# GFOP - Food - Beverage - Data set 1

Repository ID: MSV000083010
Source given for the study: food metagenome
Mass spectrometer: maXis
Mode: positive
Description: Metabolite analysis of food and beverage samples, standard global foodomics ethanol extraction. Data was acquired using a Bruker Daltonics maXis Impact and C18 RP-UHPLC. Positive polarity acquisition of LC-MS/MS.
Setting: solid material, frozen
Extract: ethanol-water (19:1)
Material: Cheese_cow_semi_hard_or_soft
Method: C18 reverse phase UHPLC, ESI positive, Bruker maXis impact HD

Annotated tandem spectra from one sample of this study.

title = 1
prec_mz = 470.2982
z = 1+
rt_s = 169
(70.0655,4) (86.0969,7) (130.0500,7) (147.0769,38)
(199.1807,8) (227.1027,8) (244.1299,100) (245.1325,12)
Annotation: Fragments: 244.1299 C10H18N3O4+, 227.1027 C10H15N2O4+, 199.1807 C11H23N2O+, 147.0769 C5H11N2O3+. Ion formula C22H40N5O6+; adduct and structure open. Class: Polypeptides.

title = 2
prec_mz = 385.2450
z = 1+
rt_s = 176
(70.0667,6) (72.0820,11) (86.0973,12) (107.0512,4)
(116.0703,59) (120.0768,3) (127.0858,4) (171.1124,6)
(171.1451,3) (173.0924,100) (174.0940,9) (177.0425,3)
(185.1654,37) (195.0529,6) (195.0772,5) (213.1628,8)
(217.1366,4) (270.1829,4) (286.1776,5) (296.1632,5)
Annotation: Fragments: 213.1628 C16H21+, 185.1654 C10H21N2O+, 173.0924 C7H13N2O3+, 171.1124 C8H15N2O2+, 116.0703 C5H10NO2+, 86.0973 C5H12N+. Likely formula C18H32N4O5 ([M+H]+, ion C18H33N4O5+). Class: Polypeptides.

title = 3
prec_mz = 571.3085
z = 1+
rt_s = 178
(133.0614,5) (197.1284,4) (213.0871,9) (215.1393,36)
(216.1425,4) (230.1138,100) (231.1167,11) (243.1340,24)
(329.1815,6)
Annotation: Main product ions: 243.1340 C11H19N2O4+, 230.1138 C9H16N3O4+, 215.1393 C10H19N2O3+, 213.0871 C9H13N2O4+. Likely formula C25H42N6O9 ([M+H]+, ion C25H43N6O9+). Class: Polypeptides.
Candidates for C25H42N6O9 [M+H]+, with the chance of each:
- CCC(C)C(NC(=O)C(N)CCC(=O)O)C(=O)NC(C(=O)N1CCCC1C(=O)NC(CC(N)=O)C(=O)O)C(C)C (0.49)
- other (0.51)

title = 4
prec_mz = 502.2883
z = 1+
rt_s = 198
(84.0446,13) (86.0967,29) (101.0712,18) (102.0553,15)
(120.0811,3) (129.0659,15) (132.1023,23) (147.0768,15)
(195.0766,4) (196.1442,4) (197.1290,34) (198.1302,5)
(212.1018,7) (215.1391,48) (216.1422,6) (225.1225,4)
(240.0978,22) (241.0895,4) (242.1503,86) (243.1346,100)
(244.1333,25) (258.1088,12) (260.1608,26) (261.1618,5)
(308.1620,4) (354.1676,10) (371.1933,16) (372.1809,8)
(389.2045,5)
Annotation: Assigned ions: 243.1346 C11H19N2O4+, 242.1503 C11H20N3O3+, 215.1391 C10H19N2O3+. Ion formula C22H40N5O8+; adduct and structure open.

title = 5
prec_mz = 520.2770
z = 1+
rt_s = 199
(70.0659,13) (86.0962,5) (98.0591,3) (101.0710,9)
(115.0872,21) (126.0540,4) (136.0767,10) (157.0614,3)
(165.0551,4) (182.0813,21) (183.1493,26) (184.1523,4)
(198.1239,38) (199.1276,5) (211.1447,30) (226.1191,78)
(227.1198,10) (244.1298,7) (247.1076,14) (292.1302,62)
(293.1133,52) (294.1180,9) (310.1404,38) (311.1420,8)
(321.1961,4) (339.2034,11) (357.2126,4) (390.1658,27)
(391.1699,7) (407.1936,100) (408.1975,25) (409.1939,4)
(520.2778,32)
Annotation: Assigned ions: 310.1404 C14H20N3O5+, 293.1133 C14H17N2O5+, 226.1191 C10H16N3O3+, 198.1239 C9H16N3O2+. Likely formula C25H37N5O7 ([M+H]+, ion C25H38N5O7+).
Candidates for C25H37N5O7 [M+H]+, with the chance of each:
- CCC(C)C(N)C(=O)N1CCCC1C(=O)NC(CCC(N)=O)C(=O)NC(Cc1ccc(O)cc1)C(=O)O (in silico) (0.12)
- CC(C)CC(N)C(=O)N1CCCC1C(=O)NC(CCC(N)=O)C(=O)NC(Cc1ccc(O)cc1)C(=O)O (in silico) (0.04)
- other (0.84)

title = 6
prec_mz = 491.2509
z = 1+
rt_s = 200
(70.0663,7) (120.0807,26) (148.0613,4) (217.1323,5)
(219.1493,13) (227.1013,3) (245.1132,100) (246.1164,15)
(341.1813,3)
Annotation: Assigned ions: 245.1132 C10H17N2O5+, 120.0807 C8H10N+. Likely formula C24H34N4O7 ([M+H]+, ion C24H35N4O7+).
Candidates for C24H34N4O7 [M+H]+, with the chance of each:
- CC(C)C(N)C(=O)NC(Cc1ccccc1)C(=O)N1CCCC1C(=O)NC(CCC(=O)O)C(=O)O (in silico) (0.19)
- CC(C)C(NC(=O)C(N)Cc1ccccc1)C(=O)N1CCCC1C(=O)NC(CCC(=O)O)C(=O)O (in silico) (0.04)
- other (0.77)

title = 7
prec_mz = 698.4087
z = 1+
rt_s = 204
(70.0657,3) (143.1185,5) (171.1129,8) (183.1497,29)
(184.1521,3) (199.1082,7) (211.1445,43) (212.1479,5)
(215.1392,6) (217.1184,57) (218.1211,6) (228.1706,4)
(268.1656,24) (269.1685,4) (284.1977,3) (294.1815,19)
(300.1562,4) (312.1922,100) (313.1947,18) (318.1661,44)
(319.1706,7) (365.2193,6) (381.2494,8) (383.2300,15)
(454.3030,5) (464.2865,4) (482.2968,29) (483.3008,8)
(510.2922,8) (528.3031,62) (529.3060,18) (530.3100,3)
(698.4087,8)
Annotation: Peaks explained: 528.3031 C24H42N5O8+, 318.1661 C13H24N3O6+, 217.1184 C9H17N2O4+, 211.1445 C11H19N2O2+. Likely formula C32H55N7O10 ([M+H]+, ion C32H56N7O10+).

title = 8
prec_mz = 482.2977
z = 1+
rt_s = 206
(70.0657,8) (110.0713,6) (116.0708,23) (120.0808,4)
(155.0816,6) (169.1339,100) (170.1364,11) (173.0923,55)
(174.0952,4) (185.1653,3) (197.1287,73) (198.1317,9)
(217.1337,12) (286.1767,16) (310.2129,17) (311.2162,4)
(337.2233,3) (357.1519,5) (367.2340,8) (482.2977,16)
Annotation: Fragments: 197.1287 C10H17N2O2+, 169.1339 C9H17N2O+. Likely formula C23H39N5O6 ([M+H]+, ion C23H40N5O6+). Class: Polypeptides.
Candidates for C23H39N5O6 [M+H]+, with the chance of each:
- CC(C)CC(NC(=O)C(NC(=O)C1CCCN1)C(C)C)C(=O)NCC(=O)N1CCCC1C(=O)O (in silico) (0.15)
- other (0.85)
